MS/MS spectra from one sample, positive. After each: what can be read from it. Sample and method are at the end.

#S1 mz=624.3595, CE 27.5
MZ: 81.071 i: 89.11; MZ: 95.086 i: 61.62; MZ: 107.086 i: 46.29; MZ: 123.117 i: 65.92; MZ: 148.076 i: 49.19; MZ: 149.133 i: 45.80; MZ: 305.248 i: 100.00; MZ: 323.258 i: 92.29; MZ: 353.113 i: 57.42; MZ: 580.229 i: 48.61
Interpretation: Composition C29H54NO13+; not identified further.

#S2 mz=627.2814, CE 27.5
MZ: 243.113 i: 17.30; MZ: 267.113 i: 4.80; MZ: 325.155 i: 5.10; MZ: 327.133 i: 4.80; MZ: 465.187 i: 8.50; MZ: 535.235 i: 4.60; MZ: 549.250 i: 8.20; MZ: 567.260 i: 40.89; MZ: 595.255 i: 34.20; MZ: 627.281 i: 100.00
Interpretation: Likely formula C35H38N4O7 ([M+H]+, ion C35H39N4O7+). Class: Tetrapyrroles and derivatives.
Structure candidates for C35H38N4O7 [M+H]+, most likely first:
- C=CC1=C(C)C(=CC2=NC(=C3c4[nH]c(Cc5[nH]c(C=O)c(C)c5CC)c(C)c4C(=O)C3C(=O)OC)C(CCC(=O)O)C2C)NC1=O 0.11
- other 0.89

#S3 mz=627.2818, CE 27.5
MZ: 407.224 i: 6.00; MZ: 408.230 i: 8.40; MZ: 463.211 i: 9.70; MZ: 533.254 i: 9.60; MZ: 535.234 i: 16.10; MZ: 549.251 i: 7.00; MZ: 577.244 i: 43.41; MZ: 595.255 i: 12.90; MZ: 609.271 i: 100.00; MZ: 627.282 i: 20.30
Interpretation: Likely formula C35H38N4O7 ([M+H]+, ion C35H39N4O7+). Class: Tetrapyrroles and derivatives.

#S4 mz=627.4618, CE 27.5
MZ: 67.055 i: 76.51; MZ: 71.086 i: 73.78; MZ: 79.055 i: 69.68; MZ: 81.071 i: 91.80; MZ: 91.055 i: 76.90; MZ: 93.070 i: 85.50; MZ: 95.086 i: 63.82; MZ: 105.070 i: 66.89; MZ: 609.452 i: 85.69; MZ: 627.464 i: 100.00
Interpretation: Composition C39H63O6+; not identified further.

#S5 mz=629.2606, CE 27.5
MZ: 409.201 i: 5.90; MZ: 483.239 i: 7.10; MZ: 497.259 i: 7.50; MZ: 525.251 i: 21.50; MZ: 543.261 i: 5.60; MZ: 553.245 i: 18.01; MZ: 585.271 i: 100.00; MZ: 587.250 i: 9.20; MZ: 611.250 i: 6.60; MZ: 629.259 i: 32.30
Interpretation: No confident match or formula.

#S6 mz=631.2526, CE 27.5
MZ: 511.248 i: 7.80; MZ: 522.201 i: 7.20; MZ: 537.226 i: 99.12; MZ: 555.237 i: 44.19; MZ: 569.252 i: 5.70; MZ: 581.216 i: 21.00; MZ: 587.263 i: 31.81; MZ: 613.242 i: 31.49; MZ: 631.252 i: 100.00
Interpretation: C29H36FN6O9+ fits the precursor and fragments; [M+H]+ of C29H35FN6O9. Structure not assigned.

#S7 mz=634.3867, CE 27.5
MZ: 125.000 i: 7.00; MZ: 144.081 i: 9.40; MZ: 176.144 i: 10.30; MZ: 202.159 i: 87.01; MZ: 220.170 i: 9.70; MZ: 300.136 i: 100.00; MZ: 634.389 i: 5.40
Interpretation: C35H57NO7P+ fits the precursor and fragments; [M+H]+ of C35H56NO7P. Structure not assigned.

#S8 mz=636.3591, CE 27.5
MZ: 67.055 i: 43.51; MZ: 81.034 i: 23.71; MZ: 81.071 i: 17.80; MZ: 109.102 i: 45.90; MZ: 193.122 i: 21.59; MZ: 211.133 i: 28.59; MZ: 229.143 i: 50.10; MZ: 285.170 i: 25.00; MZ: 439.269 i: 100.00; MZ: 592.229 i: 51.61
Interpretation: Likely formula C30H50O13 ([M+NH4]+, ion C30H54NO13+).

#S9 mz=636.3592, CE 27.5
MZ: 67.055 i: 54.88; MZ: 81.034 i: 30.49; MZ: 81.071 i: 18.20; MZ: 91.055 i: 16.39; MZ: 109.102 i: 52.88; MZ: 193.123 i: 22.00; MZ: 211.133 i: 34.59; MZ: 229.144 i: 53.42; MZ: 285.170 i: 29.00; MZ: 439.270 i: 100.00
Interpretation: Likely formula C30H50O13 ([M+NH4]+, ion C30H54NO13+).

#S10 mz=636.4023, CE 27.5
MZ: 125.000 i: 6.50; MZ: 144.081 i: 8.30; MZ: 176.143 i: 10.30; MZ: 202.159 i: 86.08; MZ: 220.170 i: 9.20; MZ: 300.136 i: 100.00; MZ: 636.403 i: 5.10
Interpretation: Ion C35H59NO7P+; neutral C35H58NO7P, RDBE 8; structure open.

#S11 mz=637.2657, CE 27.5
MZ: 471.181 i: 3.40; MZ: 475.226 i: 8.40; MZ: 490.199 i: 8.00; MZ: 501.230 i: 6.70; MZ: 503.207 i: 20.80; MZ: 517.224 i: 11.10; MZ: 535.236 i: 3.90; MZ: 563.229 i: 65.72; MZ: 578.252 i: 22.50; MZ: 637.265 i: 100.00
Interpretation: Unassigned.

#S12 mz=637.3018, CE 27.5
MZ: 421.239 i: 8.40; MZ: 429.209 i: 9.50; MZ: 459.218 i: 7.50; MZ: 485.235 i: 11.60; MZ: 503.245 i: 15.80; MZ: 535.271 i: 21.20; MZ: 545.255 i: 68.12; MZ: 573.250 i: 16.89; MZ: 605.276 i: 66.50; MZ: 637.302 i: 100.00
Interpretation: Likely formula C37H40N4O6 ([M+H]+, ion C37H41N4O6+). Class: Tetrapyrroles and derivatives.
Structure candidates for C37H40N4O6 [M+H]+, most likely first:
- C=Cc1c(C)c2cc3[nH]c(cc4nc(c(CC(=O)OC)c5nc(cc1[nH]2)C(C)=C5C(=O)OC)C(CCC(=O)OC)C4C)c(C)c3C=C 0.23
- other 0.77

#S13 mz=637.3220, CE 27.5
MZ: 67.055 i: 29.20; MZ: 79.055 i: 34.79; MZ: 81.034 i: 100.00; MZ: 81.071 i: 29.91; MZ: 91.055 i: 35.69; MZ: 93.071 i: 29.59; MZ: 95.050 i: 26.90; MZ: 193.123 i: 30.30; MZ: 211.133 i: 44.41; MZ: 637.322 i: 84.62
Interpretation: Tentative composition C33H49O12+.

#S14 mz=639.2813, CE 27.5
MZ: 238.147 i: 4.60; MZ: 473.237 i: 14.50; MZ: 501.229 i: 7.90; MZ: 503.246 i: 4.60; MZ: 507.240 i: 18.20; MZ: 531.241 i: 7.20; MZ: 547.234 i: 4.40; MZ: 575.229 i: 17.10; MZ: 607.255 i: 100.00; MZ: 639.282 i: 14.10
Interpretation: Likely formula C36H38N4O7 ([M+H]+, ion C36H39N4O7+). Class: Tetrapyrroles and derivatives.

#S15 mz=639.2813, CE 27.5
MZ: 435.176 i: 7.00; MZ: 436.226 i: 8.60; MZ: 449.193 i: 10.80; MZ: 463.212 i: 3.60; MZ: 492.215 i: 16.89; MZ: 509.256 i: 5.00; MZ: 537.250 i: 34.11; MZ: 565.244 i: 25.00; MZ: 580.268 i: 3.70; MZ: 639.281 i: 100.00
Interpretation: No annotation.

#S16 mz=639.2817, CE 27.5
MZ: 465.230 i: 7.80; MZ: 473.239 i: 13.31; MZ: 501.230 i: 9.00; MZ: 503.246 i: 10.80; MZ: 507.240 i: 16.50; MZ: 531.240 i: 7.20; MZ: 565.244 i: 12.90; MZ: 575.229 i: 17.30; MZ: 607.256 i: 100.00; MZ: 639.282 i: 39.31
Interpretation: Likely formula C36H38N4O7 ([M+H]+, ion C36H39N4O7+). Class: Tetrapyrroles and derivatives.

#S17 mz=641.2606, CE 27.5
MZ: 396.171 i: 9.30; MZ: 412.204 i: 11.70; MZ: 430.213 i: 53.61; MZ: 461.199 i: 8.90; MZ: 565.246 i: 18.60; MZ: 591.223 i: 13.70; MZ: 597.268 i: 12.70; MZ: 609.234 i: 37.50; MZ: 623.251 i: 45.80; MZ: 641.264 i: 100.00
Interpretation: Likely formula C35H36N4O8 ([M+H]+, ion C35H37N4O8+).

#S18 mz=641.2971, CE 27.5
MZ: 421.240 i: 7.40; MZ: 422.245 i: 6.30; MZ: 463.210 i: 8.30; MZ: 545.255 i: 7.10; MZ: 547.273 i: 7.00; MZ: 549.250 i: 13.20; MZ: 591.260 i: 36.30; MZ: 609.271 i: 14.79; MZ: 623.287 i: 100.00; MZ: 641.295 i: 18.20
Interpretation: Likely formula C36H40N4O7 ([M+H]+, ion C36H41N4O7+). Class: Tetrapyrroles and derivatives.

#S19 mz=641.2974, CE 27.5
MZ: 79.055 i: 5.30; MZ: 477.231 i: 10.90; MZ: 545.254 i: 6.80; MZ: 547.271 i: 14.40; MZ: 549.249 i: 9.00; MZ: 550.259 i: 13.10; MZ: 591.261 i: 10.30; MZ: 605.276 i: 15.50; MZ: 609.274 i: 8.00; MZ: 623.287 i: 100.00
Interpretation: Likely formula C36H40N4O7 ([M+H]+, ion C36H41N4O7+).

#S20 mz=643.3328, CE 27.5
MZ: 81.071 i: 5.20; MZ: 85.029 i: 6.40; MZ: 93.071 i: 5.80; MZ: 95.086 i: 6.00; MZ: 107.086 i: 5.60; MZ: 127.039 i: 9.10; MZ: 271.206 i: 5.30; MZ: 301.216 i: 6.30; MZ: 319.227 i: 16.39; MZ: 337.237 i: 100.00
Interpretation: Composition C32H51O13+; not identified further.

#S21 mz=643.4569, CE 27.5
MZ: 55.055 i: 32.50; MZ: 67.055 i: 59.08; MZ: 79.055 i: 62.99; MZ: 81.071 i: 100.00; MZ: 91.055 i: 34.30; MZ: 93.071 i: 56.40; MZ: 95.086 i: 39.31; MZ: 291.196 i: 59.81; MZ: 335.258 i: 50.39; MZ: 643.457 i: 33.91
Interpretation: Composition C39H63O7+; not identified further.

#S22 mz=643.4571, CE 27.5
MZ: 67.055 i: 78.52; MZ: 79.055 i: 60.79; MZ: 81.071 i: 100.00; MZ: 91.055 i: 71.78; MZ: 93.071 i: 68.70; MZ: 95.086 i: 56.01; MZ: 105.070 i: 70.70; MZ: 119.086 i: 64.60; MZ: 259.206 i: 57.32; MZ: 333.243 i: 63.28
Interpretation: Composition C39H63O7+; not identified further.

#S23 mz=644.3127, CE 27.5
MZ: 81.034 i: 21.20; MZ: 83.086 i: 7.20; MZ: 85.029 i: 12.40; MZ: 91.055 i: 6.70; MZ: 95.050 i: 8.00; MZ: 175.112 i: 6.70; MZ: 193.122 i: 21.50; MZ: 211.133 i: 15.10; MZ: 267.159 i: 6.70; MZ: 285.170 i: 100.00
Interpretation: Likely formula C27H46O16 ([M+NH4]+, ion C27H50NO16+).

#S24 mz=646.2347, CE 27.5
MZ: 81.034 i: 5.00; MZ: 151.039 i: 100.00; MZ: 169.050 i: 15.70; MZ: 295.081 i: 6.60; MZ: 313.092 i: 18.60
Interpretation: Likely formula C28H36O16 ([M+NH4]+, ion C28H40NO16+). Class: Tannins.

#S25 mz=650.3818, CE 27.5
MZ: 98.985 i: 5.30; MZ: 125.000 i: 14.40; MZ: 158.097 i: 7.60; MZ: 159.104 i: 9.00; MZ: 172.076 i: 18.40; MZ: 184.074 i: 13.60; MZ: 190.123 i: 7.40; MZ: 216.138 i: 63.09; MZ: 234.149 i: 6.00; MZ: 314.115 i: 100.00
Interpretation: C35H57NO8P+ fits the precursor and fragments; [M+H]+ of C35H56NO8P. Structure not assigned.

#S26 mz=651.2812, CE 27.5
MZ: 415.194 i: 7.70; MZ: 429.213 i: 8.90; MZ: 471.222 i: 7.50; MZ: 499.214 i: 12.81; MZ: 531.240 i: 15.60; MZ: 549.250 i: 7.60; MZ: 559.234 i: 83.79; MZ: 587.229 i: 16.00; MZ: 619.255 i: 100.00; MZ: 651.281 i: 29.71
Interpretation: Likely formula C37H38N4O7 ([M+H]+, ion C37H39N4O7+). Class: Tetrapyrroles and derivatives.
Structure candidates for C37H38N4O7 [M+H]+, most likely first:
- Petasiphyll A, C=Cc1c(C)c2cc3nc(c4c5[nH]c(cc6nc(cc1[nH]2)C(C=O)=C6CC)c(C)c5C(=O)C4(OC)C(=O)OC)C(CCC(=O)OC)C3C 0.13
- C=Cc1c(C)c2cc3nc(c(C(=O)C(=O)OC)c4nc(cc5[nH]c(cc1[nH]2)c(C)c5CC)C(C)=C4C(=O)OC)C(CCC(=O)OC)=C3C (in silico) 0.05
- other 0.82

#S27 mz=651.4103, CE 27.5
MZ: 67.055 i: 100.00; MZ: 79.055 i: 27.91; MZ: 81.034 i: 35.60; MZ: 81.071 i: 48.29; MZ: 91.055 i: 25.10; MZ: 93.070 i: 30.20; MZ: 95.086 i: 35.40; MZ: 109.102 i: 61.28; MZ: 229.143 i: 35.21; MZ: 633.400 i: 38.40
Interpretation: Composition C36H59O10+; not identified further.

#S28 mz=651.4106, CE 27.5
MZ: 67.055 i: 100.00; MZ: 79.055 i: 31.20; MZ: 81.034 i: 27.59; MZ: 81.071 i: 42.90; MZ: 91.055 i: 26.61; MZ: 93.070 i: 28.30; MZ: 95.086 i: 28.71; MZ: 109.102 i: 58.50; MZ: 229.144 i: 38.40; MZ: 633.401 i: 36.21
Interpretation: Composition C36H59O10+; not identified further.

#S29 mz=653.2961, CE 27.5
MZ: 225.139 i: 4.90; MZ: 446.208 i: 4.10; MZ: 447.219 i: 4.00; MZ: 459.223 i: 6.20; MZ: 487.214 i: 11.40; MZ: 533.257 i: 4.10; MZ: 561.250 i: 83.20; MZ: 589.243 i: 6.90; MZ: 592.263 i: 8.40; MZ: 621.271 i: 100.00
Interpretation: Likely formula C37H40N4O7 ([M+H]+, ion C37H41N4O7+). Class: Tetrapyrroles and derivatives.
Structure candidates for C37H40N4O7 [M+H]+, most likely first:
- C=Cc1c2[nH]c(c1C)C=C1N=C(C(=C(O)C(=O)OC)C3=NC(=CC4=NC(=C2)C(C)=C4CC)C(C)=C3C(=O)OC)C(CCC(=O)OC)C1C 0.14
- C=Cc1c(C)c2cc3nc(c4c5nc(cc6[nH]c(cc1[nH]2)c(C)c6CC)C(C)=C5C(=O)OC4(OC)C(=O)OC)C(CCC(=O)OC)C3C 0.08
- other 0.78

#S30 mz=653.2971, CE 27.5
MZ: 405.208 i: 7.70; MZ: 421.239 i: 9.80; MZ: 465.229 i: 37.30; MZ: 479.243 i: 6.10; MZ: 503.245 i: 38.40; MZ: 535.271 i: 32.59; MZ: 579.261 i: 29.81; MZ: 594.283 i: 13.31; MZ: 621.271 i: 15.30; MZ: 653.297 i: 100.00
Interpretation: Likely formula C37H40N4O7 ([M+H]+, ion C37H41N4O7+). Class: Tetrapyrroles and derivatives.
Structure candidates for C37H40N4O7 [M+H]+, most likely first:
- C=Cc1c(C)c2cc3nc(c4c5nc(cc6[nH]c(cc1[nH]2)c(C)c6CC)C(C)=C5C(=O)OC4(OC)C(=O)OC)C(CCC(=O)OC)C3C 0.30
- C=Cc1c2[nH]c(c1C)C=C1N=C(C(=C(O)C(=O)OC)C3=NC(=CC4=NC(=C2)C(C)=C4CC)C(C)=C3C(=O)OC)C(CCC(=O)OC)C1C 0.24
- CCC1=C(C=O)c2cc3[nH]c(cc4nc(c5c6[nH]c(cc1n2)c(C)c6C(=O)C5(OC)C(=O)OC)C(CCC(=O)OC)C4C)c(C)c3CC (in silico) 0.03
- other 0.43

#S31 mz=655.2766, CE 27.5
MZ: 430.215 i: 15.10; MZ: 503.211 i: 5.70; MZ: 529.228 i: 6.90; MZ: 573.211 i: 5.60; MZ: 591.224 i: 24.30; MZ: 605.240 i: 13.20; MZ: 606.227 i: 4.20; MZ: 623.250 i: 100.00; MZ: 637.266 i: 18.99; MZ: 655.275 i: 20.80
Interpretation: Likely formula C36H38N4O8 ([M+H]+, ion C36H39N4O8+). Class: Tetrapyrroles and derivatives.

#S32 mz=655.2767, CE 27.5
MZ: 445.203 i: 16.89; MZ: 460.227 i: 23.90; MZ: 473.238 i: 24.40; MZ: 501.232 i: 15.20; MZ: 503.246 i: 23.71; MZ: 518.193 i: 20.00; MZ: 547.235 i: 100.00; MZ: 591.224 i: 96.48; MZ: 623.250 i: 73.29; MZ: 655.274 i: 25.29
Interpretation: Likely formula C36H38N4O8 ([M+H]+, ion C36H39N4O8+). Class: Tetrapyrroles and derivatives.

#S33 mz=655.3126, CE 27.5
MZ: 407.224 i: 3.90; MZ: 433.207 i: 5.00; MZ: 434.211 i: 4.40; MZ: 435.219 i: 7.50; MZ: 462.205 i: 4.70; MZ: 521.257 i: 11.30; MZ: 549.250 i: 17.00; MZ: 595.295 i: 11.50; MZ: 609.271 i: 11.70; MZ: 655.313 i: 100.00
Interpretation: Likely formula C37H42N4O7 ([M+H]+, ion C37H43N4O7+). Class: Tetrapyrroles and derivatives.

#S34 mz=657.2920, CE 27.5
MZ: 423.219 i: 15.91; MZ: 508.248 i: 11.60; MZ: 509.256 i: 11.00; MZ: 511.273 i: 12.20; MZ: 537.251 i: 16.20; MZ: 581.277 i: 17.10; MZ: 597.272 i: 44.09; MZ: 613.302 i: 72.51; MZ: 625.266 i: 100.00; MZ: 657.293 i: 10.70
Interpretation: Likely formula C36H40N4O8 ([M+H]+, ion C36H41N4O8+). Class: Tetrapyrroles and derivatives.

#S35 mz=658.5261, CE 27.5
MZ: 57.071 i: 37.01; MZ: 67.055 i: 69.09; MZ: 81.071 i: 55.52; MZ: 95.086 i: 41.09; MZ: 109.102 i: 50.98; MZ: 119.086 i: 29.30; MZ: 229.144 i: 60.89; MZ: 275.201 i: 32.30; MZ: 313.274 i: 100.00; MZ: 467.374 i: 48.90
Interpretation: Likely formula C37H68O8 ([M+NH4]+, ion C37H72NO8+).

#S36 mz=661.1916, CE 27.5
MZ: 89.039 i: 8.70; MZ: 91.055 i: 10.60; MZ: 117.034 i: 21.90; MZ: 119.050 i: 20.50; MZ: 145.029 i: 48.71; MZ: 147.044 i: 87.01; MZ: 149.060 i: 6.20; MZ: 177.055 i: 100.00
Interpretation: Composition C35H33O13+; not identified further.

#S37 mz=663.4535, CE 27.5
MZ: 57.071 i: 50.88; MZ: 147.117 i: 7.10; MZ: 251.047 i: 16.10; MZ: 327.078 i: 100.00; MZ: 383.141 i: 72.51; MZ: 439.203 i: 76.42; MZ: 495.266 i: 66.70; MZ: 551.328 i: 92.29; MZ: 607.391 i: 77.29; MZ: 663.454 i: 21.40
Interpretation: Unknown.

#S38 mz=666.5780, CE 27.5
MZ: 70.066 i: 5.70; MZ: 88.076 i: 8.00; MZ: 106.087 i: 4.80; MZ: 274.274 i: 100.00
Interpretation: Unknown.

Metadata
Source given for the study: Canna indica
Instrument: Q Exactive
Dataset: Reference metabolome of Canna indica, several tissues, redundant spectra removed
